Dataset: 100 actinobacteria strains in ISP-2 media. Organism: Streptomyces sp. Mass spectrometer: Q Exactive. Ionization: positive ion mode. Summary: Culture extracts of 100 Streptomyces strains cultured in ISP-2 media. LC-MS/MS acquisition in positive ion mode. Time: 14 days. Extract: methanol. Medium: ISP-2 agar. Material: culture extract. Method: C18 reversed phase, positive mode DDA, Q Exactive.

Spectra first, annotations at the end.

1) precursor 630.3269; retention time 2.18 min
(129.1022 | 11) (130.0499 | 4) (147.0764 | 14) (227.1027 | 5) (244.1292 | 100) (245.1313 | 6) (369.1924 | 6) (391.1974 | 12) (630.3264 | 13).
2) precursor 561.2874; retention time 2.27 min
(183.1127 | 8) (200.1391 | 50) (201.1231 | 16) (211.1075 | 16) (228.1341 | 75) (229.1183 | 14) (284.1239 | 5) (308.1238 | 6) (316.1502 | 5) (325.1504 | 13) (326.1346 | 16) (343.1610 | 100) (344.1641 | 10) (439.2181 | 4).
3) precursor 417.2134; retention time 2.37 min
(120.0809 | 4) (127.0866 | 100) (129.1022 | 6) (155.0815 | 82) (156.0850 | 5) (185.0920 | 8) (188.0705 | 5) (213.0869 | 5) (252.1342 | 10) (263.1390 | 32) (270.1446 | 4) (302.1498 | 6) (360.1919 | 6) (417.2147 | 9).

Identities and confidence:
1 (630.3269): C30H44N7O8+; most likely C30H43N7O8 as [M+H]+. No structure assigned. Class: Polypeptides. Confidence 0.91.
Ranked candidates for C30H43N7O8 [M+H]+: NCCCCC(NC(=O)C1CCC(=O)N1)C(=O)NC(Cc1ccccc1)C(=O)N1CCCC1C(=O)NC(CCC(N)=O)C(=O)O (in silico): 23%; something else: 77%
2 (561.2874): C23H41N6O10+; most likely C23H40N6O10 as [M+H]+. No structure assigned. Confidence 1.00.
3 (417.2134): C21H29N4O5+; most likely C21H28N4O5 as [M+H]+. No structure assigned. Class: Polypeptides.
Ranked candidates for C21H28N4O5 [M+H]+: NCC(=O)N1CCCC1C(=O)NC(Cc1ccccc1)C(=O)N1CCCC1C(=O)O (in silico): 10%; something else: 90%
